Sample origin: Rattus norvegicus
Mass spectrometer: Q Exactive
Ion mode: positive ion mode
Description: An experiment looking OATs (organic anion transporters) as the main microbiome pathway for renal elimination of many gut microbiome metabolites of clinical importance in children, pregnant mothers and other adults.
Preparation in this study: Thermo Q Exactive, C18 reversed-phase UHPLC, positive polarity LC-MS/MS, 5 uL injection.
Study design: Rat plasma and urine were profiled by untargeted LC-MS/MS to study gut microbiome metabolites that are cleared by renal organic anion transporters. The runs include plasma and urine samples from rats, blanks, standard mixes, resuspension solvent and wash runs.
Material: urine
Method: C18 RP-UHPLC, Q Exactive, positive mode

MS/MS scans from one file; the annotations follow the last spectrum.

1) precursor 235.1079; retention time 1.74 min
76.0395 100.00 <C2H6NO2+> / 77.0428 2.18 / 91.0542 72.27 <C7H7+> / 92.0575 5.56 / 176.0704 2.13 / 194.0809 23.07 <C10H12NO3+ loss of C2H3N> / 195.0844 3.00
2) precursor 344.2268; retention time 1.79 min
61.0401 9.07 / 78.0855 2.01 / 84.9453 2.12 / 89.0597 100.00 <C4H9O2+> / 90.0629 2.63 / 113.1241 2.25 / 116.0705 11.23 / 133.0857 76.22 <C6H13O3+> / 134.0900 3.14 / 136.0389 4.20 / 164.0705 79.59 <C9H10NO2+> / 167.1034 4.02 / 177.1120 20.15 <C8H17O4+> / 197.1282 3.05 / 221.1380 3.49 / 222.0837 2.55 / 244.0264 23.23 / 285.0801 2.59 / 327.2009 41.28 <C14H31O8+ loss of NH3> / 328.2057 5.12
3) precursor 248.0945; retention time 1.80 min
61.0401 19.18 / 76.0217 7.57 <C2H6NS+> / 84.0445 2.40 / 84.9596 2.08 / 85.0647 19.58 <C5H9O+> / 88.0394 2.35 / 95.0493 2.00 / 107.0853 2.41 / 117.0368 12.05 <C5H9OS+> / 118.0321 11.58 <C4H8NOS+> / 122.0269 100.00 <C3H8NO2S+> / 124.0868 3.32 / 130.0496 3.83 / 135.0801 2.14 / 146.0269 7.81 <C5H8NO2S+> / 149.0963 2.18 / 153.0907 2.00 / 164.0374 55.47 <C5H10NO3S+ loss of C5H8O> / 165.0408 2.78 / 167.1061 2.60 / 177.1272 3.78 / 177.9665 7.11 / 181.0855 2.53 / 184.0744 2.56 / 195.1389 2.10 / 195.9770 2.70 / 205.9613 2.23 / 206.0835 2.76 / 207.0626 9.99 / 213.1128 2.11
4) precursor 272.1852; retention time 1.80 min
58.0656 79.83 <C3H8N+> / 61.0401 2.96 / 67.0547 2.87 / 81.0701 11.85 <C6H9+> / 84.0811 4.26 <C5H10N+> / 88.0395 2.66 / 91.0543 3.38 <C7H7+> / 115.0388 9.22 <C5H7O3+> / 123.1167 23.46 <C9H15+> / 124.9419 2.46 / 130.0499 4.07 <C5H8NO3+> / 140.1434 11.79 <C9H18N+> / 143.0164 2.79 / 149.0957 3.16 / 162.0911 4.96 / 163.0025 2.28 / 272.1847 100.00 <C14H26NO4+ precursor>
5) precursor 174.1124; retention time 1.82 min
61.0401 5.95 / 69.0702 3.69 / 86.0965 100.00 <C5H12N+ loss of C3H4O3> / 87.0998 6.36 / 114.0661 7.08 / 114.0913 19.70 / 128.1069 64.60 <C7H14NO+ loss of CH2O2> / 129.1102 6.33 / 132.1018 26.00 <C6H14NO2+ loss of C2H2O> / 150.0140 2.12 / 156.1013 2.15 <C8H14NO2+ loss of H2O>
6) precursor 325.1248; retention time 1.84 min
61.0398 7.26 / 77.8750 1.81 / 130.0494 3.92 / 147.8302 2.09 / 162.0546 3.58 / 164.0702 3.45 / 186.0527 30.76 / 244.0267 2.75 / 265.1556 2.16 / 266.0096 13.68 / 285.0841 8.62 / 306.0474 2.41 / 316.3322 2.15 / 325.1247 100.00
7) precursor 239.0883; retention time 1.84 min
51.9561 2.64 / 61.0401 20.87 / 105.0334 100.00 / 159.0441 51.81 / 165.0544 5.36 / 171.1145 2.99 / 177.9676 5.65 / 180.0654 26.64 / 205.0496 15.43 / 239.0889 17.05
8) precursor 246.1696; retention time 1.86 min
60.0448 23.16 <C2H6NO+> / 61.0401 5.58 / 67.0546 5.42 <C5H7+> / 81.0702 5.60 <C6H9+> / 84.9598 14.66 / 86.0964 11.21 <C5H12N+> / 90.9477 6.00 / 93.0699 9.53 <C7H9+> / 94.0650 9.68 <C6H8N+> / 95.0856 10.38 <C7H11+> / 98.9864 5.65 / 124.0869 14.49 / 133.1008 21.01 <C10H13+> / 144.9917 41.75 / 147.1169 8.86 <C11H15+ loss of CH9NO4> / 159.0441 29.64 / 163.0027 85.55 / 164.1431 5.35 <C11H18N+ loss of CH6O4> / 168.1029 5.35 / 175.1119 12.68 <C12H15O+ loss of H9NO3> / 177.9671 30.15 / 180.1380 9.81 <C11H18NO+ loss of CH6O3> / 181.0132 9.32 / 186.0190 21.40 / 192.1382 32.20 <C12H18NO+ loss of 3 H2O> / 193.1228 11.00 <C12H17O2+ loss of 2 H2O + NH3> / 198.1485 42.72 <C11H20NO2+ loss of CH4O2> / 205.0242 12.67 / 205.9624 5.44 / 210.1488 100.00 <C12H20NO2+ loss of 2 H2O> / 211.1324 10.99 <C12H19O3+ loss of H2O + NH3> / 211.1529 12.88 / 227.0839 11.48 / 228.1594 58.64 <C12H22NO3+ loss of H2O> / 229.1625 5.91 / 246.1696 16.41 <C12H24NO4+ precursor>

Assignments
1 (235.1079): Composition C12H15N2O3+; not identified further. Class: Carboxylic acids and derivatives.
2 (344.2268): Composition C14H34NO8+; not identified further. Class: Organooxygen compounds.
3 (248.0945): C10H18NO4S+; most likely C10H17NO4S as [M+H]+. No structure assigned. Class: Carboxylic acids and derivatives.
Chance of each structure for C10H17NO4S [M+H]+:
- CC(=O)NC(CSC(C)(C)CC=O)C(=O)O (in silico): 5%
- CCC(=O)CCSCC(NC(C)=O)C(=O)O (in silico): 5%
- CC(=O)CC(C)SCC(NC(C)=O)C(=O)O (in silico): 4%
- none of these: 86%
4 (272.1852): C14H26NO4+; most likely C14H25NO4 as [M+H]+. No structure assigned. Class: Fatty Acyls.
Chance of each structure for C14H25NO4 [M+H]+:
- COC(=O)CCC(=O)OC1CC(C)(C)NC(C)(C)C1: 25%
- CC1(C)CC(OC(=O)CCCC(=O)O)CC(C)(C)N1: 23%
- CC(CC(=O)OC1CC(C)(C)NC(C)(C)C1)C(=O)O: 4%
- none of these: 48%
5 (174.1124): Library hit: N-acetyl-l-leucine; C8H15NO3; [M+H]+; CC(=O)NC(CC(C)C)C(=O)O. Alternative with the same formula: N-Acetyl-D-allo-isoleucine (CCC(C)C(NC(C)=O)C(=O)O). Belongs to Organic acids and derivatives / Carboxylic acids and derivatives.
6 (325.1248): No annotation.
7 (239.0883): No annotation.
8 (246.1696): Composition C12H24NO4+; not identified further.
